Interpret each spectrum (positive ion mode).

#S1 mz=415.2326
large | 97.101 [C7H13+], 119.085 [C9H11+], 125.096, 189.112 [C9H17O4+], 415.234 [C21H35O8+ precursor]
medium | 55.055 [C4H7+], 83.085 [C6H11+], 107.085 [C8H11+], 227.128 [C12H19O4+]
small | 67.054 [C5H7+], 69.034 [C4H5O+], 79.054 [C6H7+], 81.070 [C6H9+], 93.070 [C7H9+], 95.085 [C7H11+], 109.101 [C8H13+], 126.099, 135.080 [C9H11O+], 143.106 [C8H15O2+], 153.091 [C9H13O2+], 171.102 [C9H15O3+], 397.222 [C21H33O7+ loss of H2O]
Result: Ion formula C21H35O8+; adduct and structure open. Confidence 0.94. Retention time: 375 s.

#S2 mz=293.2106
large | 293.210 [C18H29O3+ precursor]
medium | 69.070 [C5H9+], 71.086 [C5H11+], 81.070 [C6H9+], 93.070 [C7H9+], 95.049 [C6H7O+], 95.085 [C7H11+], 99.044 [C5H7O2+], 99.080 [C6H11O+], 107.086 [C8H11+], 109.065 [C7H9O+], 109.101 [C8H13+], 121.101 [C9H13+], 123.080 [C8H11O+], 125.096, 135.117 [C10H15+], 137.096 [C9H13O+], 149.096 [C10H13O+], 149.132 [C11H17+], 151.112 [C10H15O+], 176.106, 275.200 [C18H27O2+ loss of H2O]
Result: Ion formula C18H29O3+; adduct and structure open. Confidence 1.00. Retention time: 345 s.

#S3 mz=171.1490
large | 89.071 [C3H9N2O+ loss of C6H10], 171.149 [C9H19N2O+ precursor]
medium | 72.044 [C3H6NO+ loss of C6H13N], 130.050, 148.977
small | 55.054 [C4H7+], 69.070 [C5H9+], 71.049 [C4H7O+], 79.054 [C6H7+ loss of C3H12N2O], 81.070 [C6H9+ loss of C3H10N2O], 83.085 [C6H11+ loss of C3H8N2O], 84.044 [C4H6NO+ loss of C5H13N], 93.070 [C7H9+ loss of C2H10N2O], 97.101 [C7H13+ loss of C2H6N2O], 107.085 [C8H11+ loss of CH8N2O], 111.044, 111.080, 125.096, 125.961, 130.966, 148.018, 153.091
Result: Likely formula C9H18N2O ([M+H]+, ion C9H19N2O+). Confidence 0.90. Retention time: 370 s.
Ranked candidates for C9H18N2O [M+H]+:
  3-Cyclohexyl-1,1-dimethylurea, CN(C)C(=O)NC1CCCCC1, p=14%
  none of these, p=86%

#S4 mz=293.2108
large | 151.112 [C10H15O+], 275.200 [C18H27O2+ loss of H2O], 293.211 [C18H29O3+ precursor]
medium | 69.070 [C5H9+], 71.086 [C5H11+], 81.070 [C6H9+], 93.070 [C7H9+], 95.049 [C6H7O+], 95.085 [C7H11+], 99.044 [C5H7O2+], 99.080 [C6H11O+], 107.085 [C8H11+], 109.101 [C8H13+], 119.085 [C9H11+], 121.101 [C9H13+], 123.080 [C8H11O+], 125.096, 133.101 [C10H13+], 149.096 [C10H13O+], 161.096 [C11H13O+], 163.111 [C11H15O+], 177.127 [C12H17O+]
Result: Ion formula C18H29O3+; adduct and structure open. Confidence 1.00. Retention time: 331 s.

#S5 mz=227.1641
large | 97.101 [C7H13+], 109.101 [C8H13+], 125.096
medium | 55.055 [C4H7+], 67.054 [C5H7+], 69.070 [C5H9+], 71.049 [C4H7O+], 81.070 [C6H9+], 83.085 [C6H11+], 93.070 [C7H9+], 95.085 [C7H11+], 99.044 [C5H7O2+], 99.080 [C6H11O+], 107.085 [C8H11+], 121.101 [C9H13+], 123.080 [C8H11O+], 127.112 [C8H15O+], 149.132 [C11H17+ loss of C2H6O3], 151.112 [C10H15O+ loss of C3H8O2], 175.148, 189.112, 209.153 [C13H21O2+ loss of H2O]
Result: Ion formula C13H23O3+; adduct and structure open. Confidence 1.00. Retention time: 377 s.

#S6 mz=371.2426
large | 57.070 [C4H9+], 97.101 [C7H13+], 125.096, 127.112 [C8H15O+], 189.112 [C9H17O4+], 371.243 [C20H35O6+ precursor]
medium | 55.055 [C4H7+], 67.054 [C5H7+], 83.085 [C6H11+], 93.070 [C7H9+], 107.085 [C8H11+], 109.101 [C8H13+], 227.127 [C12H19O4+]
small | 69.034 [C4H5O+], 79.054 [C6H7+], 81.070 [C6H9+], 95.085 [C7H11+], 111.080 [C7H11O+], 135.080 [C9H11O+], 143.107 [C8H15O2+], 153.091 [C9H13O2+], 171.102 [C9H15O3+]
Result: Best ion formula, uncertain: C20H35O6+. Confidence 0.88. Retention time: 362 s.

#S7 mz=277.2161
large | 93.070 [C7H9+], 277.216 [C18H29O2+ precursor]
medium | 69.070 [C5H9+], 79.054 [C6H7+], 81.070 [C6H9+], 95.085 [C7H11+], 107.085 [C8H11+], 109.101 [C8H13+], 121.101 [C9H13+], 133.101 [C10H13+], 135.117 [C10H15+], 149.132 [C11H17+]
small | 57.070 [C4H9+], 67.054 [C5H7+], 71.085 [C5H11+], 105.070 [C8H9+], 119.085 [C9H11+], 147.117 [C11H15+], 161.132 [C12H17+], 165.055, 259.169, 259.206 [C18H27O+ loss of H2O]
Result: Ion formula C18H29O2+; adduct and structure open. Confidence 1.00. Retention time: 375 s.

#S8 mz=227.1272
large | 227.127 [C12H19O4+ precursor]
medium | 97.101 [C7H13+], 125.096, 189.112 [C9H17O4+ loss of C3H2]
small | 55.054 [C4H7+], 67.054 [C5H7+], 69.070 [C5H9+], 71.049 [C4H7O+], 79.054 [C6H7+], 81.070 [C6H9+], 83.085 [C6H11+], 93.070 [C7H9+], 95.085 [C7H11+], 107.085 [C8H11+], 109.101 [C8H13+], 123.080 [C8H11O+], 127.112 [C8H15O+], 135.080 [C9H11O+ loss of C3H8O3], 151.111 [C10H15O+ loss of C2H4O3], 153.091 [C9H13O2+ loss of C3H6O2], 171.101 [C9H15O3+ loss of C3H4O], 209.153
Result: Ion formula C12H19O4+; adduct and structure open. Confidence 0.99. Retention time: 348 s.

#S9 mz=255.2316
large | 57.070 [C4H9+], 69.070 [C5H9+], 71.086 [C5H11+], 81.070 [C6H9+], 83.085 [C6H11+], 95.085 [C7H11+], 97.101 [C7H13+], 121.101 [C9H13+], 135.117 [C10H15+], 149.132, 219.210 [C16H27+ loss of 2 H2O]
medium | 67.054 [C5H7+], 85.101 [C6H13+], 93.070 [C7H9+], 97.065 [C6H9O+], 107.086 [C8H11+], 109.101 [C8H13+], 111.080 [C7H11O+], 125.096, 139.112 [C9H15O+], 163.148, 237.221 [C16H29O+ loss of H2O]
Result: Ion formula C16H31O2+; adduct and structure open. Likely class: Fatty Acyls. Confidence 1.00. Retention time: 376 s.

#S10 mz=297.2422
large | 57.070 [C4H9+], 67.054 [C5H7+], 69.070 [C5H9+], 71.086 [C5H11+], 81.070 [C6H9+], 93.070 [C7H9+], 95.085 [C7H11+], 109.101 [C8H13+], 121.101 [C9H13+], 279.231 [C18H31O2+ loss of H2O]
medium | 83.086 [C6H11+], 97.101 [C7H13+], 99.080 [C6H11O+], 107.049 [C7H7O+], 107.085 [C8H11+], 111.080 [C7H11O+], 123.117 [C9H15+], 125.096, 135.117 [C10H15+], 256.263, 261.221 [C18H29O+ loss of 2 H2O], 279.159
Result: Ion formula C18H33O3+; adduct and structure open. Confidence 1.00. Retention time: 378 s.

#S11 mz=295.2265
large | 277.216 [C18H29O2+ loss of H2O], 295.226 [C18H31O3+ precursor]
medium | 55.055 [C4H7+], 67.054 [C5H7+], 69.070 [C5H9+], 71.086 [C5H11+], 81.070 [C6H9+], 83.085 [C6H11+], 93.070 [C7H9+], 95.085 [C7H11+], 97.101 [C7H13+], 99.080 [C6H11O+], 105.070 [C8H9+], 107.085 [C8H11+], 109.101 [C8H13+], 111.080 [C7H11O+], 119.085 [C9H11+], 121.101 [C9H13+], 125.096, 133.101 [C10H13+], 135.117 [C10H15+], 151.112 [C10H15O+]
Result: Ion formula C18H31O3+; adduct and structure open. Confidence 1.00. Retention time: 356 s.

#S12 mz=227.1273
large | 227.127 [C12H19O4+ precursor]
medium | 97.101 [C7H13+], 109.101 [C8H13+], 125.096, 189.112 [C9H17O4+ loss of C3H2]
small | 55.054 [C4H7+], 67.054 [C5H7+], 71.049 [C4H7O+], 79.054 [C6H7+], 81.070 [C6H9+], 83.085 [C6H11+], 93.070 [C7H9+], 95.085 [C7H11+], 99.044 [C5H7O2+], 105.033 [C7H5O+], 107.085 [C8H11+], 123.080 [C8H11O+], 127.112 [C8H15O+], 135.080 [C9H11O+ loss of C3H8O3], 151.111 [C10H15O+ loss of C2H4O3], 153.091 [C9H13O2+ loss of C3H6O2], 209.153
Result: Ion formula C12H19O4+; adduct and structure open. Possibly formed in the source. Confidence 0.99. Retention time: 368 s.

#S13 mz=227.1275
large | 227.127 [C12H19O4+ precursor]
medium | 97.101 [C7H13+], 109.101 [C8H13+], 125.096, 189.112 [C9H17O4+ loss of C3H2], 209.153
small | 55.054 [C4H7+], 67.054 [C5H7+], 69.070 [C5H9+], 71.049 [C4H7O+], 81.070 [C6H9+], 83.085 [C6H11+], 93.070 [C7H9+], 95.085 [C7H11+], 99.044 [C5H7O2+], 107.085 [C8H11+], 121.101 [C9H13+], 123.080 [C8H11O+], 127.112 [C8H15O+], 151.112 [C10H15O+ loss of C2H4O3], 167.070 [C9H11O3+ loss of C3H8O], 191.143
Result: Ion formula C12H19O4+; adduct and structure open. Possibly formed in the source. Confidence 0.99. Retention time: 338 s.

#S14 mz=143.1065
large | 71.049 [C4H7O+ loss of C4H8O], 85.065 [C5H9O+ loss of C3H6O], 98.060, 107.085 [C8H11+ loss of 2 H2O], 125.023, 125.096
medium | 55.055 [C4H7+ loss of C4H8O2], 69.034 [C4H5O+ loss of C4H10O], 73.065 [C4H9O+ loss of C4H6O], 83.049 [C5H7O+ loss of C3H8O], 83.086 [C6H11+ loss of C2H4O2], 84.044, 85.028 [C4H5O2+ loss of C4H10], 97.065 [C6H9O+ loss of C2H6O], 97.101 [C7H13+ loss of CH2O2], 143.107 [C8H15O2+ precursor]
small | 57.070 [C4H9+ loss of C4H6O2], 81.070 [C6H9+ loss of C2H6O2], 97.029, 98.096, 120.024, 126.055
Result: Ion formula C8H15O2+; adduct and structure open. Confidence 1.00. Retention time: 353 s.

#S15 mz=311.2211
large | 293.211 [C18H29O3+ loss of H2O]
medium | 81.070 [C6H9+], 95.085 [C7H11+], 107.085 [C8H11+], 109.101 [C8H13+], 125.096, 137.096 [C9H13O+], 275.200 [C18H27O2+ loss of 2 H2O]
small | 67.054 [C5H7+], 69.070 [C5H9+], 71.086 [C5H11+], 83.085 [C6H11+], 93.070 [C7H9+], 95.049 [C6H7O+], 97.101 [C7H13+], 99.080 [C6H11O+], 119.085 [C9H11+], 121.101 [C9H13+], 123.080 [C8H11O+], 133.101 [C10H13+], 151.112 [C10H15O+], 294.213
Result: Ion formula C18H31O4+; adduct and structure open. Confidence 1.00. Retention time: 364 s.

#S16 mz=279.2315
large | 71.086 [C5H11+], 81.070 [C6H9+], 93.070 [C7H9+], 95.085 [C7H11+], 99.080 [C6H11O+], 107.085 [C8H11+], 109.101 [C8H13+], 141.091 [C8H13O2+], 149.023, 203.179 [C15H23+ loss of C3H8O2], 243.210 [C18H27+ loss of 2 H2O], 279.231 [C18H31O2+ precursor]
medium | 69.070 [C5H9+], 99.044 [C5H7O2+], 119.085 [C9H11+], 121.101 [C9H13+], 125.096, 133.101 [C10H13+], 135.117 [C10H15+], 147.117 [C11H15+], 151.112 [C10H15O+], 261.185
Result: Ion formula C18H31O2+; adduct and structure open. Confidence 1.00. Retention time: 368 s.

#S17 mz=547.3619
large | 547.363 [C32H51O7+ precursor]
small | 67.054 [C5H7+], 81.070 [C6H9+], 83.085 [C6H11+], 93.070 [C7H9+], 95.085 [C7H11+], 97.101 [C7H13+], 107.085 [C8H11+], 109.101 [C8H13+], 121.101 [C9H13+], 123.080 [C8H11O+], 125.096, 127.111 [C8H15O+], 133.101 [C10H13+], 141.091 [C8H13O2+], 189.113 [C9H17O4+], 227.127 [C12H19O4+], 369.226 [C20H33O6+], 371.243 [C20H35O6+], 431.280, 489.322 [C29H45O6+ loss of C3H6O], 529.350
Result: The ion is best explained as C32H51O7+. Retention time: 377 s.

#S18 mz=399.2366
large | 67.054 [C5H7+], 97.101 [C7H13+], 109.101 [C8H13+], 125.096, 189.112 [C9H17O4+], 399.238 [C21H35O7+ precursor]
medium | 55.055 [C4H7+], 83.085 [C6H11+], 107.085 [C8H11+], 173.117 [C9H17O3+], 227.127 [C12H19O4+]
small | 69.034 [C4H5O+], 79.054 [C6H7+], 81.070 [C6H9+], 93.070 [C7H9+], 95.085 [C7H11+], 111.080 [C7H11O+], 119.085 [C9H11+], 135.080 [C9H11O+], 153.091 [C9H13O2+], 155.106 [C9H15O2+], 171.102 [C9H15O3+]
Result: Ion formula C21H35O7+; adduct and structure open. Possibly formed in the source. Confidence 0.94. Retention time: 368 s.

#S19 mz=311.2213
large | 95.085 [C7H11+], 127.112 [C8H15O+], 155.106 [C9H15O2+], 275.200 [C18H27O2+ loss of 2 H2O], 293.211 [C18H29O3+ loss of H2O]
medium | 71.049 [C4H7O+], 71.085 [C5H11+], 81.070 [C6H9+], 93.070 [C7H9+], 99.044 [C5H7O2+], 99.080 [C6H11O+], 107.085 [C8H11+], 109.101 [C8H13+], 119.085 [C9H11+], 121.101 [C9H13+], 123.080 [C8H11O+], 125.096, 137.096 [C9H13O+], 139.112 [C9H15O+], 151.112 [C10H15O+], 165.127 [C11H17O+], 311.221 [C18H31O4+ precursor]
Result: Ion formula C18H31O4+; adduct and structure open. Confidence 1.00. Retention time: 329 s.

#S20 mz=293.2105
large | 293.210 [C18H29O3+ precursor]
small | 67.054 [C5H7+], 71.086 [C5H11+], 81.070 [C6H9+], 93.070 [C7H9+], 95.049 [C6H7O+], 95.085 [C7H11+], 99.044 [C5H7O2+], 99.080 [C6H11O+], 107.085 [C8H11+], 109.101 [C8H13+], 119.085 [C9H11+], 121.101 [C9H13+], 123.080 [C8H11O+], 125.096, 127.111 [C8H15O+], 133.101 [C10H13+], 137.096 [C9H13O+], 149.096 [C10H13O+], 151.112 [C10H15O+], 177.127 [C12H17O+], 275.200 [C18H27O2+ loss of H2O]
Result: Ion formula C18H29O3+; adduct and structure open. Confidence 1.00. Retention time: 367 s.

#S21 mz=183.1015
large | 95.049 [C6H7O+ loss of C4H8O2], 123.044 [C7H7O2+ loss of C3H8O], 125.060 [C7H9O2+ loss of C3H6O], 165.091 [C10H13O2+ loss of H2O]
medium | 81.070 [C6H9+], 93.070 [C7H9+ loss of C3H6O3], 95.085 [C7H11+ loss of C3H4O3], 97.065 [C6H9O+ loss of C4H6O2], 99.044 [C5H7O2+ loss of C5H8O], 109.101 [C8H13+ loss of C2H2O3], 113.964, 119.085 [C9H11+ loss of CH2O2 + H2O], 123.080 [C8H11O+ loss of C2H4O2], 137.096 [C9H13O+ loss of CH2O2], 140.047 [C7H8O3+•], 147.080 [C10H11O+ loss of 2 H2O], 155.070 [C8H11O3+ loss of C2H4], 155.106 [C9H15O2+ loss of CO], 183.102 [C10H15O3+ precursor]
small | 71.049 [C4H7O+], 118.967, 131.974
Result: Ion formula C10H15O3+; adduct and structure open. Confidence 1.00. Retention time: 374 s.

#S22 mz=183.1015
large | 95.049 [C6H7O+ loss of C4H8O2], 123.044 [C7H7O2+ loss of C3H8O], 125.060 [C7H9O2+ loss of C3H6O], 165.091 [C10H13O2+ loss of H2O]
medium | 93.070 [C7H9+ loss of C3H6O3], 95.085 [C7H11+ loss of C3H4O3], 97.065 [C6H9O+ loss of C4H6O2], 99.044 [C5H7O2+ loss of C5H8O], 113.964, 123.080 [C8H11O+ loss of C2H4O2], 131.974, 137.096 [C9H13O+ loss of CH2O2], 140.047 [C7H8O3+•], 147.080 [C10H11O+ loss of 2 H2O], 155.070 [C8H11O3+ loss of C2H4], 183.102 [C10H15O3+ precursor]
small | 71.049 [C4H7O+], 81.070 [C6H9+], 109.101 [C8H13+ loss of C2H2O3], 119.085 [C9H11+ loss of CH2O2 + H2O], 155.106 [C9H15O2+ loss of CO], 159.969
Result: Ion formula C10H15O3+; adduct and structure open. Confidence 1.00. Retention time: 353 s.

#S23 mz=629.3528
large | 97.101 [C7H13+], 125.096, 189.112 [C9H17O4+], 227.128 [C12H19O4+]
medium | 55.055 [C4H7+], 67.054 [C5H7+], 81.070 [C6H9+], 83.085 [C6H11+], 107.085 [C8H11+], 133.101 [C10H13+], 143.107 [C8H15O2+], 153.091 [C9H13O2+], 161.096 [C11H13O+], 225.112 [C12H17O4+], 245.138 [C12H21O5+], 299.149 [C15H23O6+], 369.227 [C20H33O6+], 387.237 [C20H35O7+], 441.248 [C23H37O8+], 469.243 [C24H37O9+], 611.341 [C32H51O11+ loss of H2O]
small | 93.070 [C7H9+]
Result: Level 4: C32H52O12 | [M+H]+. Retention time: 352 s.

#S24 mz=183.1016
large | 95.049 [C6H7O+ loss of C4H8O2], 123.044 [C7H7O2+ loss of C3H8O], 165.091 [C10H13O2+ loss of H2O]
medium | 81.070 [C6H9+], 93.070 [C7H9+ loss of C3H6O3], 95.085 [C7H11+ loss of C3H4O3], 97.065 [C6H9O+ loss of C4H6O2], 99.044 [C5H7O2+ loss of C5H8O], 105.033 [C7H5O+ loss of C3H10O2], 113.964, 123.080 [C8H11O+ loss of C2H4O2], 125.060 [C7H9O2+ loss of C3H6O], 131.974, 137.096 [C9H13O+ loss of CH2O2], 140.047 [C7H8O3+•], 147.080 [C10H11O+ loss of 2 H2O], 155.070 [C8H11O3+ loss of C2H4], 183.102 [C10H15O3+ precursor]
small | 71.049 [C4H7O+], 109.101 [C8H13+ loss of C2H2O3], 119.085 [C9H11+ loss of CH2O2 + H2O], 155.106 [C9H15O2+ loss of CO]
Result: Ion formula C10H15O3+; adduct and structure open. Confidence 1.00. Retention time: 342 s.

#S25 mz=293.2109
large | 293.211 [C18H29O3+ precursor]
medium | 151.112 [C10H15O+]
small | 67.054 [C5H7+], 71.086 [C5H11+], 81.070 [C6H9+], 93.070 [C7H9+], 95.049 [C6H7O+], 95.085 [C7H11+], 99.080 [C6H11O+], 107.085 [C8H11+], 109.101 [C8H13+], 119.085 [C9H11+], 121.101 [C9H13+], 123.080 [C8H11O+], 131.085 [C10H11+], 137.096 [C9H13O+], 149.096 [C10H13O+], 163.111 [C11H15O+], 165.127 [C11H17O+], 177.127 [C12H17O+], 223.133 [C13H19O3+ loss of C5H10], 275.200 [C18H27O2+ loss of H2O]
Result: Ion formula C18H29O3+; adduct and structure open. Confidence 1.00. Retention time: 377 s.

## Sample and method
Source given for the study: built environment
Mass spectrometer: Q Exactive
Method: C18 positive ESI Q Exactive Plus
Extract: 50% ethanol
Dataset: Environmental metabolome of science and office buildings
